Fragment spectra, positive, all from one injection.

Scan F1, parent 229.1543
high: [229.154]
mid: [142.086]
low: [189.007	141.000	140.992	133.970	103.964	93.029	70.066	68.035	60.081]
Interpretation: Ion formula C11H21N2O3+; adduct and structure open. Class: Carboxylic acids and derivatives. Observed at 0.4 min.
Peak formulas, by exact mass: 229.154 = precursor | 142.086 = C7H12NO2+ (C4H9NO lost) | 70.066 = C4H8N+ | 60.081 = C3H10N+
Candidates, with the chance of each: Tmap, CC(C(=O)N1CCCC1C(=O)[O-])[N+](C)(C)C as [M]+, p=0.10 | C[N+](C)(C)CCC(=O)N1CCCC1C(=O)O as [M]+ (in silico), p=0.03 | not listed, p=0.87

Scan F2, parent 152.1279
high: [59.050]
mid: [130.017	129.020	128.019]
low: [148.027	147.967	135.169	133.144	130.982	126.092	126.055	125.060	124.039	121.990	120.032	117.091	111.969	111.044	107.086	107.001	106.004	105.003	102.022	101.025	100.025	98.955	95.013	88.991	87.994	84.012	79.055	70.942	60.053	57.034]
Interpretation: Ion C6H18NO3+, likely [M+NH4]+ of C6H14O3; structure open. Class: Organooxygen compounds. Observed at 0.6 min.
Peak formulas, by exact mass: 117.091 = C6H13O2+ (H2O + NH3 lost) | 59.050 = C3H7O+ (C3H11NO2 lost)
Candidates for C6H14O3 [M+NH4]+, with the chance of each: poly(propylene glycol) macromolecule, CC(O)COC(C)CO, p=0.11 | 1,1'-oxydi-2-propanol, CC(O)COCC(C)O, p=0.07 | not listed, p=0.82

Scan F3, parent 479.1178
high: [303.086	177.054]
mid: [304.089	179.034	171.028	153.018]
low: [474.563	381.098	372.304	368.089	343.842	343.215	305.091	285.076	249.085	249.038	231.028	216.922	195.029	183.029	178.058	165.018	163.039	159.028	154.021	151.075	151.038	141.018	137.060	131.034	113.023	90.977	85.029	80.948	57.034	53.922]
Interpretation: Ion formula C22H23O12+; adduct and structure open. Class: Flavonoids. Observed at 3.2 min.
Peak formulas, by exact mass: 303.086 = C16H15O6+ | 195.029 = C9H7O5+ | 179.034 = C9H7O4+ | 177.054 = C10H9O3+ | 171.028 = C7H7O5+ | 153.018 = C7H5O4+ | 85.029 = C4H5O2+

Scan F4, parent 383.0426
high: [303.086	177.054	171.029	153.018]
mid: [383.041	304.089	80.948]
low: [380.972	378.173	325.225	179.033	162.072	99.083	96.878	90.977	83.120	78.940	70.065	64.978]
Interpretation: Ion C16H15O9S+, likely [M+H]+ of C16H14O9S; structure open. Observed at 3.3 min.
Peak formulas, by exact mass: 383.041 = precursor | 303.086 = C16H15O6+ (SO3 lost) | 179.033 = C9H7O4+ | 177.054 = C10H9O3+ | 171.029 = C7H7O5+ | 153.018 = C7H5O4+
Candidates for C16H14O9S [M+H]+, with the chance of each: hesperetin 3'-O-sulfate, COc1ccc(C2CC(=O)c3c(O)cc(O)cc3O2)cc1OS(=O)(=O)O, p=0.08 | Hesperetin 5-sulfate, COc1ccc(C2CC(=O)c3c(cc(O)cc3OS(=O)(=O)O)O2)cc1O, p=0.03 | COc1ccc(C=CC(=O)c2c(O)cc(O)cc2O)cc1OS(=O)(=O)O, p=0.03 | not listed, p=0.86

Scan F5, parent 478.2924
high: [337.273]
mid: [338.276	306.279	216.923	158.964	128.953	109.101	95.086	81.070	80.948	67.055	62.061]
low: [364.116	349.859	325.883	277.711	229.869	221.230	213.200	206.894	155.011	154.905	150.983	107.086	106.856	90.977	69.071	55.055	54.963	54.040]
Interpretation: lysophosphatidylethanolamine; LPE 18:2; C23H44NO7P; [M+H]+. Double-bond position and branching are not determined. Observed at 5.0 min.
Peak formulas, by exact mass: 337.273 = C21H37O3+ | 306.279 = C20H36NO+ | 155.011 = C3H8O5P+ | 109.101 = C8H13+ | 107.086 = C8H11+ | 95.086 = C7H11+ | 81.070 = C6H9+ | 69.071 = C5H9+ | 67.055 = C5H7+ | 62.061 = C2H8NO+ | 55.055 = C4H7+

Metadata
Species: Homo sapiens
MS platform: Q Exactive
Material: blood plasma
Study: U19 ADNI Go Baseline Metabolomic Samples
